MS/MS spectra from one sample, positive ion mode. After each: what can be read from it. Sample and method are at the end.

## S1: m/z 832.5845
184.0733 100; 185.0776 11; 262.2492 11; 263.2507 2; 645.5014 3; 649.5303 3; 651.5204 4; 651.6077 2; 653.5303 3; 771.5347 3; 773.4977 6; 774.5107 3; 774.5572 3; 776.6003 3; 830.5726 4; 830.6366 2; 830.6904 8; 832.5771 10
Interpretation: PC 40:7, C48H82NO8P, [M+H]+; phosphatidylcholine by its class-specific fragments. Retention time: 9.0 min.

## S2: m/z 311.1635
90.0463 6; 93.0647 4; 105.0389 7; 117.0705 8; 135.0425 22 [C8H7O2+ methylenedioxybenzyl or methoxybenzoyl]; 150.0688 4; 155.0788 5; 161.0952 100 [C11H13O+ (piece *C(=O)c1ccc(C(C)(C)C)cc1)]; 161.1234 5; 162.0988 24; 167.0245 5; 167.0797 5; 177.0591 6; 208.9689 7; 216.0207 6; 219.8668 5; 293.1712 4
Interpretation: [M+H]+ of C20H22O3: Avobenzone, COc1ccc(C(=O)CC(=O)c2ccc(C(C)(C)C)cc2)cc1. Retention time: 8.3 min.
Candidates for C20H22O3 [M+H]+, with the chance of each: 90% Avobenzone, COc1ccc(C(=O)CC(=O)c2ccc(C(C)(C)C)cc2)cc1; 10% not listed

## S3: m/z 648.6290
173.0196 4; 184.0802 3; 197.1092 4; 252.2666 12 [C17H34N+]; 253.1448 4; 253.2746 4; 264.2675 100 [C18H34N+]; 265.2713 19; 266.2785 4; 281.2459 4 [C18H33O2+]; 282.2802 34; 350.2516 3; 437.2098 3; 569.9860 5; 582.3759 5; 612.6039 7 [C42H78NO+]; 630.6140 17 [C42H80NO2+]; 631.6234 4
Interpretation: C42H82NO3+; most likely C42H81NO3 as [M+H]+. No structure assigned. Likely class: Sphingolipids. Retention time: 12.7 min.

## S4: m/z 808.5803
146.9813 18 [C2H5NaO4P+]; 184.0726 100; 185.0775 5; 603.5319 5 [C39H71O4+]; 605.5520 2; 623.4983 6; 624.5016 2; 625.5140 11; 626.5208 5; 627.5324 4; 628.5338 2; 747.4896 5; 748.4874 3; 749.5080 11; 750.5104 6; 751.5211 6 [C41H77NaO8P+]; 806.5651 13; 808.5789 20 [precursor]
Interpretation: Ion formula C44H84NNaO8P+; adduct and structure open. Another ion of the same compound would help confirm this. Retention time: 9.6 min.

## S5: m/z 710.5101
121.0996 6 [C9H13+]; 129.1120 6; 179.0571 6; 183.1077 5; 184.0720 100; 185.0748 26; 189.1700 8; 203.1782 7 [C15H23+]; 283.1877 5 [C16H27O4+]; 291.2308 8 [C19H31O2+]; 337.2678 9; 361.2794 17; 443.2221 6; 542.4742 6; 580.3877 5; 607.3892 7; 707.5382 12; 708.4868 6
Interpretation: [M+H]+ of PC O-32:5, C40H72NO7P (rule-based lipid annotation). Retention time: 10.3 min.

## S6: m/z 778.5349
146.9808 90; 184.0721 100; 385.2760 12; 573.4866 12; 575.5001 20 [C37H67O4+]; 577.5163 31 [C37H69O4+]; 595.4686 21 [C39H63O4+]; 596.4690 8; 597.4833 48; 598.4896 13; 599.4994 54 [C39H67O4+]; 719.4608 21 [C41H68O8P+]; 720.4659 8; 721.4750 50 [C41H70O8P+]; 722.4767 15; 723.4927 61 [C41H72O8P+]; 775.6423 9; 778.5355 35 [precursor]
Interpretation: [M+H]+ of PC 36:6, C44H76NO8P. Retention time: 9.0 min.

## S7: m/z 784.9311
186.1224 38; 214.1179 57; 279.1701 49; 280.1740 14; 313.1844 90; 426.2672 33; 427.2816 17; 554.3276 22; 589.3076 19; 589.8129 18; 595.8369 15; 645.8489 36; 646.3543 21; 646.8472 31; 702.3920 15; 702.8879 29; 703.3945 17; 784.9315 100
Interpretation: Unknown. Retention time: 4.5 min.

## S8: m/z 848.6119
184.0732 100; 250.2505 32 [C17H32N+]; 251.2529 8; 264.2654 9; 268.2607 8 [C17H34NO+]; 268.2883 3; 488.4819 13; 506.4929 48; 507.4934 15; 508.5060 5 [C33H66NO2+]; 723.4963 3; 789.5794 3; 790.5814 3; 807.9952 11; 830.6093 6; 831.6075 5; 831.6517 4; 846.6332 7
Interpretation: Precursor ion composition C49H87NO8P+; no structure assigned. Retention time: 10.0 min.

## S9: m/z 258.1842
121.0656 7; 128.0612 7; 135.0808 8; 141.0714 5; 147.0783 27; 156.0559 8; 159.0790 9 [C11H11O+]; 171.0790 100 [C12H11O+]; 172.0858 8; 173.0932 15; 174.0963 6; 181.1001 5 [C14H13+]; 198.1034 32 [C14H14O+•]; 213.1280 44; 214.1253 7; 215.1425 36 [C15H19O+]; 229.1577 4 [C16H21O+]; 258.1827 12 [precursor]
Interpretation: Ion formula C17H24NO+; adduct and structure open. Retention time: 4.3 min.

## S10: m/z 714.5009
113.0977 3; 120.0417 3; 184.0731 100; 282.2693 3; 337.2705 4; 339.2906 6; 340.2910 3; 509.4532 3; 531.4413 8; 542.4860 15; 543.4919 4; 573.4876 8; 575.5024 18; 576.5078 8; 655.4307 5 [C36H64O8P+]; 666.4814 9 [C38H69NO6P+]; 667.5228 4; 714.5004 7 [precursor]
Interpretation: Ion formula C39H73NO8P+; adduct and structure open. Retention time: 9.3 min.

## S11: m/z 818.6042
146.9836 19 [C4H4O4P+]; 184.0716 100; 185.0791 8 [C9H13O4+]; 189.1610 7; 242.1330 6; 462.9240 8; 464.2036 9; 627.5510 7; 670.6155 6; 755.4894 7; 755.5203 7; 756.5211 7; 757.5278 14; 758.5274 13; 759.5332 32; 760.6309 12; 816.5752 7; 818.5966 24 [precursor]
Interpretation: C48H85NO7P+; most likely C48H84NO7P as [M+H]+. No structure assigned. Retention time: 12.6 min.

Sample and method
Sample origin: Homo sapiens
MS platform: maXis
Sample: material: sputum; clinical group: cystic fibrosis; extract: ethyl acetate and methanol; method: Bruker maXis Impact II, C18 reversed-phase LC-MS/MS
Project: Longitudinal CF Sputum Samples
